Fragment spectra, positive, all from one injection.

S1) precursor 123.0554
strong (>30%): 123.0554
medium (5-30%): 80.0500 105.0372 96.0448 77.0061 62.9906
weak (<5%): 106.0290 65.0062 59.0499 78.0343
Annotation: C6H6N2O, seen as [M+H]+; assigned to Nicotinamide, NC(=O)c1cccnc1. Confidence 0.96. RT 0.3 min.
Peak assignments: 80.0500 C5H6N+ (loss of HNCO); 96.0448 C5H6NO+ (loss of HCN); 106.0290 C6H4NO+ (loss of NH3); 123.0554 C6H7N2O+ precursor
Chance of each structure for C6H6N2O [M+H]+: 0.96 Nicotinamide, NC(=O)c1cccnc1; 0.04 other

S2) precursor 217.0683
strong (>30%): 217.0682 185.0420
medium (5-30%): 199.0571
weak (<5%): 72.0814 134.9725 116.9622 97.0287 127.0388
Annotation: C7H14NaO6+; most likely C7H14O6 as [M+Na]+. No structure assigned. Confidence 0.99. RT 0.3 min.
Peak assignments: 185.0420 C6H10NaO5+ (loss of CH4O); 217.0682 C7H14NaO6+ precursor
Chance of each structure for C7H14O6 [M+Na]+: 0.06 Methyl beta-galactoside, COC1OC(CO)C(O)C(O)C1O; 0.03 methyl alpha-fructofuranoside, COC1(CO)OC(CO)C(O)C1O; 0.03 3-O-Methyl-d-glucose, COC(C(O)C=O)C(O)C(O)CO; 0.88 other

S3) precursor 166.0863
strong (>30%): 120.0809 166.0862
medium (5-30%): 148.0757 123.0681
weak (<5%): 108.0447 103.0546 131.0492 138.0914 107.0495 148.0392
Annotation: Level 2: Phenylalanine | C9H11NO2 | [M+H]+ | NC(Cc1ccccc1)C(=O)O. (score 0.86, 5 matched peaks). RT 0.3 min.
Peak assignments: 103.0546 C8H7+ (loss of CH5NO2); 107.0495 C7H7O+ (loss of C2H5NO); 120.0809 C8H10N+ (loss of CH2O2); 131.0492 C9H7O+ (loss of H2O + NH3); 166.0862 C9H12NO2+ precursor

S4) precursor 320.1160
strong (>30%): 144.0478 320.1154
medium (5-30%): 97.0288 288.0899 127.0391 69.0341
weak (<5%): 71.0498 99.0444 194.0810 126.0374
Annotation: Best formula C13H21NO6S as [M+H]+; not identified further. RT 0.3 min.
Peak assignments: 69.0341 C4H5O+; 71.0498 C4H7O+; 97.0288 C5H5O2+; 127.0391 C6H7O3+ (loss of C7H15NO3S); 144.0478 C6H10NOS+ (loss of C7H12O5); 288.0899 C12H18NO5S+ (loss of CH4O); 320.1154 C13H22NO6S+ precursor

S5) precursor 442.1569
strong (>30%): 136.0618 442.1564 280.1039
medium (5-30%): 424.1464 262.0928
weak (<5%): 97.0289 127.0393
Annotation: C17H24N5O9+; most likely C17H23N5O9 as [M+H]+. No structure assigned. Confidence 0.91. RT 0.3 min.
Peak assignments: 97.0289 C5H5O2+; 136.0618 C5H6N5+; 262.0928 C10H16NO7+ (loss of C7H8N4O2); 424.1464 C17H22N5O8+ (loss of H2O); 442.1564 C17H24N5O9+ precursor

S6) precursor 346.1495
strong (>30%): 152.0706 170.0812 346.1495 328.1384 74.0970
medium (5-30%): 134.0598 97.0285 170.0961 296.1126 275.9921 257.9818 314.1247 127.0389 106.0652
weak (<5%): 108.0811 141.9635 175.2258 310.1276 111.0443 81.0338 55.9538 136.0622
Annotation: C15H24NO8+; most likely C15H23NO8 as [M+H]+. No structure assigned. Confidence 0.95. RT 0.4 min.
Peak assignments: 74.0970 C4H12N+; 97.0285 C5H5O2+; 106.0652 C7H8N+; 108.0811 C7H10N+; 111.0443 C6H7O2+; 127.0389 C6H7O3+; 134.0598 C8H8NO+; 152.0706 C8H10NO2+ (loss of C7H14O6); 170.0812 C8H12NO3+ (loss of C7H12O5); 170.0961 C12H12N+ (loss of C3H12O8); 296.1126 C14H18NO6+ (loss of CH6O2); 314.1247 C14H20NO7+ (loss of CH4O); 346.1495 C15H24NO8+ precursor

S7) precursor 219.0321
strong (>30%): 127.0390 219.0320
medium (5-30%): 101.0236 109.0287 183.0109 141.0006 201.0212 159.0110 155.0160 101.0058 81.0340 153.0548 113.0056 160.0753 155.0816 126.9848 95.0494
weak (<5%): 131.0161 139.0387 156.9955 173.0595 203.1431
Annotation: Tentative composition C8H11O5S+. Confidence 0.82. RT 0.4 min.
Peak assignments: 81.0340 C5H5O+ (loss of C3H6O4S); 95.0494 C6H7O+ (loss of C2H4O4S); 101.0058 C4H5OS+ (loss of C4H6O4); 101.0236 C4H5O3+ (loss of C4H6O2S); 109.0287 C6H5O2+ (loss of C2H6O3S); 113.0056 C5H5OS+ (loss of C3H6O4); 126.9848 C5H3O2S+ (loss of C3H8O3); 127.0390 C6H7O3+ (loss of C2H4O2S); 131.0161 C5H7O2S+ (loss of C3H4O3); 139.0387 C7H7O3+ (loss of CH4O2S); 141.0006 C6H5O2S+ (loss of C2H6O3); 153.0548 C8H9O3+ (loss of H2O2S); 155.0160 C7H7O2S+ (loss of CH2O2 + H2O); 159.0110 C6H7O3S+ (loss of C2H4O2); 183.0109 C8H7O3S+ (loss of 2 H2O); 201.0212 C8H9O4S+ (loss of H2O); 219.0320 C8H11O5S+ precursor

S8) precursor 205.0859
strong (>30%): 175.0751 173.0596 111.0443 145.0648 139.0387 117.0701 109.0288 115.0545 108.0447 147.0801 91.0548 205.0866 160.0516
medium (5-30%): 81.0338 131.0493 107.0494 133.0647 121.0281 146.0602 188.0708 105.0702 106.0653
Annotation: The ion is C12H13O3+. Confidence 1.00. RT 0.4 min.
Peak assignments: 81.0338 C5H5O+ (loss of C7H8O2); 91.0548 C7H7+ (loss of C5H6O3); 105.0702 C8H9+ (loss of C4H4O3); 107.0494 C7H7O+ (loss of C5H6O2); 109.0288 C6H5O2+ (loss of C6H8O); 111.0443 C6H7O2+ (loss of C6H6O); 115.0545 C9H7+ (loss of C3H6O3); 117.0701 C9H9+ (loss of C3H4O3); 121.0281 C7H5O2+ (loss of C5H8O); 131.0493 C9H7O+ (loss of C3H6O2); 133.0647 C9H9O+ (loss of C3H4O2); 139.0387 C7H7O3+ (loss of C5H6); 145.0648 C10H9O+ (loss of C2H4O2); 147.0801 C10H11O+ (loss of C2H2O2); 160.0516 C10H8O2+•; 173.0596 C11H9O2+ (loss of CH4O); 175.0751 C11H11O2+ (loss of CH2O); 205.0866 C12H13O3+ precursor

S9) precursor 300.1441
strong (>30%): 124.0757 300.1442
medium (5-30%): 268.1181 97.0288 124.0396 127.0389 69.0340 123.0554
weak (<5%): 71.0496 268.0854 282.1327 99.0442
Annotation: C14H22NO6+; most likely C14H21NO6 as [M+H]+. No structure assigned. Confidence 0.84. RT 0.4 min.
Peak assignments: 69.0340 C4H5O+; 71.0496 C4H7O+; 97.0288 C5H5O2+; 124.0396 C6H6NO2+ (loss of C8H16O4); 124.0757 C7H10NO+ (loss of C7H12O5); 127.0389 C6H7O3+ (loss of C8H15NO3); 268.1181 C13H18NO5+ (loss of CH4O); 300.1442 C14H22NO6+ precursor

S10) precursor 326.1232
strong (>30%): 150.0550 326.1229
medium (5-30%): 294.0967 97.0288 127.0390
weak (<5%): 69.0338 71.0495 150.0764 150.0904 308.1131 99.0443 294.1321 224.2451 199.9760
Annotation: The ion is C15H20NO7+. Confidence 0.98. RT 0.4 min.
Peak assignments: 69.0338 C4H5O+; 97.0288 C5H5O2+; 127.0390 C6H7O3+ (loss of C9H13NO4); 150.0550 C8H8NO2+ (loss of C7H12O5); 326.1229 C15H20NO7+ precursor

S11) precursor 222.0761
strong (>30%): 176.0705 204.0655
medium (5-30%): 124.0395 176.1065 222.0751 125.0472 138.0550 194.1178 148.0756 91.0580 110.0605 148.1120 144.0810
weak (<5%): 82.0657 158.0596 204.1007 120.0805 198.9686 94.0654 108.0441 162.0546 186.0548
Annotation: C11H12NO4+; most likely C11H11NO4 as [M+H]+. No structure assigned. Confidence 0.95. RT 0.4 min.
Peak assignments: 82.0657 C5H8N+ (loss of C6H4O4); 110.0605 C6H8NO+ (loss of C5H4O3); 120.0805 C8H10N+ (loss of C3H2O4); 124.0395 C6H6NO2+ (loss of C5H6O2); 125.0472 C6H7NO2+•; 138.0550 C7H8NO2+ (loss of C4H4O2); 144.0810 C10H10N+ (loss of CH2O4); 148.0756 C9H10NO+ (loss of C2H2O3); 158.0596 C10H8NO+ (loss of CH2O2 + H2O); 176.0705 C10H10NO2+ (loss of CH2O2); 204.0655 C11H10NO3+ (loss of H2O); 222.0751 C11H12NO4+ precursor

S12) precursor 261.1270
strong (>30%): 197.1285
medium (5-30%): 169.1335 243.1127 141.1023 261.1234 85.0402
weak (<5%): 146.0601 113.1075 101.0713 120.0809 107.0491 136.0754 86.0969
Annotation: C11H21N2O3S+; most likely C11H20N2O3S as [M+H]+. No structure assigned. Confidence 0.96. RT 0.5 min.
Peak assignments: 85.0402 C3H5N2O+ (loss of C8H16O2S); 141.1023 C7H13N2O+ (loss of C4H8O2S); 169.1335 C9H17N2O+ (loss of C2H4O2S); 197.1285 C10H17N2O2+ (loss of CH4OS)

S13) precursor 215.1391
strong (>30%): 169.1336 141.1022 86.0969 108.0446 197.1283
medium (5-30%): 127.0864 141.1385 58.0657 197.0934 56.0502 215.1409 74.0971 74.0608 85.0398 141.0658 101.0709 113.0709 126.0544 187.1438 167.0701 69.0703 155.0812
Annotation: C10H19N2O3+; most likely C10H18N2O3 as [M+H]+. No structure assigned. Confidence 0.95. RT 0.5 min.
Peak assignments: 56.0502 C3H6N+ (loss of C7H13NO3); 58.0657 C3H8N+ (loss of C7H11NO3); 69.0703 C5H9+ (loss of C5H10N2O3); 74.0608 C3H8NO+ (loss of C7H11NO2); 74.0971 C4H12N+ (loss of C6H7NO3); 85.0398 C3H5N2O+ (loss of C7H14O2); 86.0969 C5H12N+ (loss of C5H7NO3); 101.0709 C4H9N2O+ (loss of C6H10O2); 108.0446 C6H6NO+ (loss of C4H13NO2); 113.0709 C5H9N2O+ (loss of C5H10O2); 126.0544 C6H8NO2+ (loss of C4H11NO); 127.0864 C6H11N2O+ (loss of C4H8O2); 141.0658 C6H9N2O2+ (loss of C4H10O); 141.1022 C7H13N2O+ (loss of C3H6O2); 141.1385 C8H17N2+ (loss of C2H2O3); 155.0812 C7H11N2O2+ (loss of C3H8O); 169.1336 C9H17N2O+ (loss of CH2O2); 187.1438 C9H19N2O2+ (loss of CO); 197.1283 C10H17N2O2+ (loss of H2O); 215.1409 C10H19N2O3+ precursor
Chance of each structure for C10H18N2O3 [M+H]+: 0.20 CC(C)CC1NC(=O)C(C(C)O)NC1=O; 0.08 3-butan-2-yl-6-(1-hydroxyethyl)piperazine-2,5-dione, CCC(C)C1NC(=O)C(C(C)O)NC1=O (in silico); 0.72 other

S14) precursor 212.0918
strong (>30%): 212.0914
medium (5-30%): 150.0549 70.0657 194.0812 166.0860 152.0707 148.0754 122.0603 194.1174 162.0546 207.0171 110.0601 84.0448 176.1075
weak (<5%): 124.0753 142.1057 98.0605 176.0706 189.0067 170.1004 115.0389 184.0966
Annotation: The ion is C10H14NO4+. Confidence 0.99. RT 0.5 min.
Peak assignments: 70.0657 C4H8N+ (loss of C6H6O4); 84.0448 C4H6NO+ (loss of C6H8O3); 98.0605 C5H8NO+ (loss of C5H6O3); 110.0601 C6H8NO+ (loss of C4H6O3); 115.0389 C5H7O3+ (loss of C5H7NO); 122.0603 C7H8NO+ (loss of C3H6O3); 124.0753 C7H10NO+ (loss of C3H4O3); 148.0754 C9H10NO+ (loss of CH2O2 + H2O); 150.0549 C8H8NO2+ (loss of C2H6O2); 152.0707 C8H10NO2+ (loss of C2H4O2); 162.0546 C9H8NO2+ (loss of CH6O2); 166.0860 C9H12NO2+ (loss of CH2O2); 176.0706 C10H10NO2+ (loss of 2 H2O); 184.0966 C9H14NO3+ (loss of CO); 194.0812 C10H12NO3+ (loss of H2O); 212.0914 C10H14NO4+ precursor

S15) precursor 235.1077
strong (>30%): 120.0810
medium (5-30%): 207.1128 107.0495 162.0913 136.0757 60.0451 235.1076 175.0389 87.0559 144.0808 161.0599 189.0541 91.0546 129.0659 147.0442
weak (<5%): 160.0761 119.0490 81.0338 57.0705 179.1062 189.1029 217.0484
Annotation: C12H15N2O3+; most likely C12H14N2O3 as [M+H]+. No structure assigned. Confidence 0.71. RT 0.5 min.
Peak assignments: 60.0451 C2H6NO+ (loss of C10H9NO2); 87.0559 C3H7N2O+ (loss of C9H8O2); 91.0546 C7H7+ (loss of C5H8N2O3); 107.0495 C7H7O+ (loss of C5H8N2O2); 119.0490 C8H7O+ (loss of C4H8N2O2); 120.0810 C8H10N+ (loss of C4H5NO3); 129.0659 C5H9N2O2+ (loss of C7H6O); 136.0757 C8H10NO+ (loss of C4H5NO2); 144.0808 C10H10N+ (loss of C2H5NO3); 147.0442 C9H7O2+ (loss of C3H8N2O); 160.0761 C10H10NO+ (loss of C2H5NO2); 161.0599 C10H9O2+ (loss of C2H6N2O); 162.0913 C10H12NO+ (loss of C2H3NO2); 175.0389 C10H7O3+ (loss of C2H8N2); 189.0541 C11H9O3+ (loss of CH6N2); 207.1128 C11H15N2O2+ (loss of CO); 235.1076 C12H15N2O3+ precursor
Chance of each structure: 0.39 CYCLO(-PHE-SER), O=C1NC(Cc2ccccc2)C(=O)NC1CO as [M+H]+; 0.04 cyclo(L-Tyr-Ala), CC1NC(=O)C(Cc2ccc(O)cc2)NC1=O as [M+H]+; 0.04 Ser-phe, NC(CO)C(=O)NC(Cc1ccccc1)C(=O)O as [M+H-H2O]+; 0.53 other

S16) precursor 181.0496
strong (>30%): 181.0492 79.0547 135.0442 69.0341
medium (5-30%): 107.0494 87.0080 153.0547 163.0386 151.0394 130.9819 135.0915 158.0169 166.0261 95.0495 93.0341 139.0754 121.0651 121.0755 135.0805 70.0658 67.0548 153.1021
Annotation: The ion is best explained as C9H9O4+. RT 0.5 min.
Peak assignments: 67.0548 C5H7+ (loss of C4H2O4); 69.0341 C4H5O+ (loss of C5H4O3); 79.0547 C6H7+ (loss of C3H2O4); 87.0080 C3H3O3+ (loss of C6H6O); 93.0341 C6H5O+ (loss of C3H4O3); 95.0495 C6H7O+ (loss of C3H2O3); 107.0494 C7H7O+ (loss of C2H2O3); 135.0442 C8H7O2+ (loss of CH2O2); 151.0394 C8H7O3+ (loss of CH2O); 153.0547 C8H9O3+ (loss of CO); 163.0386 C9H7O3+ (loss of H2O); 166.0261 C8H6O4+•; 181.0492 C9H9O4+ precursor

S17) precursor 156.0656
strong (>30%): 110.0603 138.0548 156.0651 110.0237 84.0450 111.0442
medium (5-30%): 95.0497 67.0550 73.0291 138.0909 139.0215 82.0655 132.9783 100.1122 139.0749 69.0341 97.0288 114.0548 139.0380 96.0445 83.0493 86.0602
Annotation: The ion is C7H10NO3+. Confidence 0.98. RT 0.5 min.
Peak assignments: 67.0550 C5H7+ (loss of C2H3NO3); 69.0341 C4H5O+ (loss of C3H5NO2); 73.0291 C3H5O2+ (loss of C4H5NO); 82.0655 C5H8N+ (loss of C2H2O3); 83.0493 C5H7O+ (loss of C2H3NO2); 84.0450 C4H6NO+ (loss of C3H4O2); 86.0602 C4H8NO+ (loss of C3H2O2); 95.0497 C6H7O+ (loss of CH3NO2); 96.0445 C5H6NO+ (loss of C2H4O2); 97.0288 C5H5O2+ (loss of C2H5NO); 110.0237 C5H4NO2+ (loss of C2H6O); 110.0603 C6H8NO+ (loss of CH2O2); 111.0442 C6H7O2+ (loss of CH3NO); 114.0548 C5H8NO2+ (loss of C2H2O); 138.0548 C7H8NO2+ (loss of H2O); 156.0651 C7H10NO3+ precursor

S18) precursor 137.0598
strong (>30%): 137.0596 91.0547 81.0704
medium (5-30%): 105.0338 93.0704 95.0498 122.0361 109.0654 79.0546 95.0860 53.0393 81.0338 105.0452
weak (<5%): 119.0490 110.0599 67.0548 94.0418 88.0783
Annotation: The ion is C8H9O2+. Class: Benzene and substituted derivatives. Confidence 1.00. RT 0.6 min.
Peak assignments: 53.0393 C4H5+ (loss of C4H4O2); 67.0548 C5H7+ (loss of C3H2O2); 79.0546 C6H7+ (loss of C2H2O2); 81.0338 C5H5O+ (loss of C3H4O); 81.0704 C6H9+ (loss of C2O2); 91.0547 C7H7+ (loss of CH2O2); 93.0704 C7H9+ (loss of CO2); 95.0498 C6H7O+ (loss of C2H2O); 105.0338 C7H5O+ (loss of CH4O); 109.0654 C7H9O+ (loss of CO); 119.0490 C8H7O+ (loss of H2O); 122.0361 C7H6O2+•; 137.0596 C8H9O2+ precursor

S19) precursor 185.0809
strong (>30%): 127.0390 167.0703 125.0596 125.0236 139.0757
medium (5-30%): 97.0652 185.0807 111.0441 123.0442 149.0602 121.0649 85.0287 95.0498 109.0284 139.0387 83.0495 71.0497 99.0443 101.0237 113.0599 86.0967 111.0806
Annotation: Formula only (level 4): C9H12O4, [M+H]+. RT 0.7 min.
Peak assignments: 71.0497 C4H7O+ (loss of C5H6O3); 83.0495 C5H7O+ (loss of C4H6O3); 85.0287 C4H5O2+ (loss of C5H8O2); 95.0498 C6H7O+ (loss of C3H6O3); 97.0652 C6H9O+ (loss of C3H4O3); 99.0443 C5H7O2+ (loss of C4H6O2); 101.0237 C4H5O3+ (loss of C5H8O); 109.0284 C6H5O2+ (loss of C3H8O2); 111.0441 C6H7O2+ (loss of C3H6O2); 111.0806 C7H11O+ (loss of C2H2O3); 113.0599 C6H9O2+ (loss of C3H4O2); 121.0649 C8H9O+ (loss of CH2O2 + H2O); 123.0442 C7H7O2+ (loss of C2H6O2); 125.0236 C6H5O3+ (loss of C3H8O); 125.0596 C7H9O2+ (loss of C2H4O2); 127.0390 C6H7O3+ (loss of C3H6O); 139.0387 C7H7O3+ (loss of C2H6O); 139.0757 C8H11O2+ (loss of CH2O2); 149.0602 C9H9O2+ (loss of 2 H2O); 167.0703 C9H11O3+ (loss of H2O); 185.0807 C9H13O4+ precursor

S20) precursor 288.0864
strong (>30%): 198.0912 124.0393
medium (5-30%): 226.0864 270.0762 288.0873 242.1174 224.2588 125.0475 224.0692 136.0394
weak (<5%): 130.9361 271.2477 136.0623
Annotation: C15H14NO5+; most likely C15H13NO5 as [M+H]+. No structure assigned. Confidence 0.87. RT 0.7 min.
Peak assignments: 124.0393 C6H6NO2+ (loss of C9H8O3); 136.0394 C7H6NO2+ (loss of C8H8O3); 198.0912 C13H12NO+ (loss of C2H2O4); 226.0864 C14H12NO2+ (loss of CH2O3); 270.0762 C15H12NO4+ (loss of H2O); 288.0873 C15H14NO5+ precursor

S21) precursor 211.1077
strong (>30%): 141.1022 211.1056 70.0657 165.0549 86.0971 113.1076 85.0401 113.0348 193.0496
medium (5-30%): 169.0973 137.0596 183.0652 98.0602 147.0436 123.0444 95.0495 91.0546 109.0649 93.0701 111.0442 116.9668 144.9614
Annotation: The ion is C10H15N2O3+. Class: Carboxylic acids and derivatives. Confidence 0.98. RT 0.7 min.
Peak assignments: 70.0657 C4H8N+ (loss of C6H7NO3); 85.0401 C3H5N2O+ (loss of C7H10O2); 86.0971 C5H12N+ (loss of C5H3NO3); 91.0546 C7H7+ (loss of C3H8N2O3); 93.0701 C7H9+ (loss of C3H6N2O3); 95.0495 C6H7O+ (loss of C4H8N2O2); 98.0602 C5H8NO+ (loss of C5H7NO2); 109.0649 C7H9O+ (loss of C3H6N2O2); 111.0442 C6H7O2+ (loss of C4H8N2O); 113.0348 C4H5N2O2+ (loss of C6H10O); 113.1076 C6H13N2+ (loss of C4H2O3); 123.0444 C7H7O2+ (loss of C3H8N2O); 137.0596 C8H9O2+ (loss of C2H6N2O); 141.1022 C7H13N2O+ (loss of C3H2O2); 147.0436 C9H7O2+ (loss of CH8N2O); 165.0549 C9H9O3+ (loss of CH6N2); 169.0973 C8H13N2O2+ (loss of C2H2O)

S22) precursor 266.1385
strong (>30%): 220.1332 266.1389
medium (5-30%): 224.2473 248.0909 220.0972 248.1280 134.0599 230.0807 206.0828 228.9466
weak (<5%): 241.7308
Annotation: The ion is C14H20NO4+. Confidence 0.97. RT 0.8 min.
Peak assignments: 134.0599 C8H8NO+ (loss of C6H12O3); 220.0972 C12H14NO3+ (loss of C2H6O); 220.1332 C13H18NO2+ (loss of CH2O2); 248.1280 C14H18NO3+ (loss of H2O); 266.1389 C14H20NO4+ precursor

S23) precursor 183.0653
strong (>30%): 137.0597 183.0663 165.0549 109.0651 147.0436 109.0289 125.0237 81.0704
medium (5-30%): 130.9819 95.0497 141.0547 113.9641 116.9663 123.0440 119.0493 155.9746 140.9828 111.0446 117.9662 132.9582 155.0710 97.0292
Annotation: The ion is C9H11O4+. Confidence 1.00. RT 0.8 min.
Peak assignments: 81.0704 C6H9+ (loss of C3H2O4); 95.0497 C6H7O+ (loss of C3H4O3); 97.0292 C5H5O2+ (loss of C4H6O2); 109.0289 C6H5O2+ (loss of C3H6O2); 109.0651 C7H9O+ (loss of C2H2O3); 111.0446 C6H7O2+ (loss of C3H4O2); 119.0493 C8H7O+ (loss of CH2O2 + H2O); 123.0440 C7H7O2+ (loss of C2H4O2); 125.0237 C6H5O3+ (loss of C3H6O); 137.0597 C8H9O2+ (loss of CH2O2); 141.0547 C7H9O3+ (loss of C2H2O); 147.0436 C9H7O2+ (loss of 2 H2O); 155.0710 C8H11O3+ (loss of CO); 165.0549 C9H9O3+ (loss of H2O); 183.0663 C9H11O4+ precursor

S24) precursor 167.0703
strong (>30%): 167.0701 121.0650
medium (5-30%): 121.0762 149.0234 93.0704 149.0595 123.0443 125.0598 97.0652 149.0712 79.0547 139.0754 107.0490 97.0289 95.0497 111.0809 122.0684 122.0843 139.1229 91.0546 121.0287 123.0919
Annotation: The ion is C9H11O3+. Confidence 1.00. RT 0.8 min.
Peak assignments: 79.0547 C6H7+ (loss of C3H4O3); 91.0546 C7H7+ (loss of C2H4O3); 93.0704 C7H9+ (loss of C2H2O3); 95.0497 C6H7O+ (loss of C3H4O2); 97.0289 C5H5O2+ (loss of C4H6O); 97.0652 C6H9O+ (loss of C3H2O2); 107.0490 C7H7O+ (loss of C2H4O2); 111.0809 C7H11O+ (loss of C2O2); 121.0287 C7H5O2+ (loss of C2H6O); 121.0650 C8H9O+ (loss of CH2O2); 123.0443 C7H7O2+ (loss of C2H4O); 125.0598 C7H9O2+ (loss of C2H2O); 139.0754 C8H11O2+ (loss of CO); 149.0595 C9H9O2+ (loss of H2O); 167.0701 C9H11O3+ precursor

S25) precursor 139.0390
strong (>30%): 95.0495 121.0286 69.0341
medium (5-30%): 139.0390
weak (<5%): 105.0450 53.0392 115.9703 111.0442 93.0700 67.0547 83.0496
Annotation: C7H7O3+; most likely C7H6O3 as [M+H]+. No structure assigned. Confidence 0.95. RT 1.0 min.
Peak assignments: 53.0392 C4H5+ (loss of C3H2O3); 69.0341 C4H5O+ (loss of C3H2O2); 95.0495 C6H7O+ (loss of CO2); 111.0442 C6H7O2+ (loss of CO); 121.0286 C7H5O2+ (loss of H2O); 139.0390 C7H7O3+ precursor
Chance of each structure for C7H6O3 [M+H]+: 0.39 4-Hydroxybenzoic acid, O=C(O)c1ccc(O)cc1; 0.12 3-hydroxybenzoic acid, O=C(O)c1cccc(O)c1; 0.03 Salicylic acid, O=C(O)c1ccccc1O; 0.46 other

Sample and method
Listed for the study as a whole: Botrytis cinerea, Bacillus subtilis
Mass spectrometer: Q Exactive HF
Preparation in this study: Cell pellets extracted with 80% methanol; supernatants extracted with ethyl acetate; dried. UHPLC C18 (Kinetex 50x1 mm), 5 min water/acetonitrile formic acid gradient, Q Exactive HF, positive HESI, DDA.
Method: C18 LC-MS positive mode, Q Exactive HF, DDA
Title: Botrytis-Bacillus - Interaction
Repository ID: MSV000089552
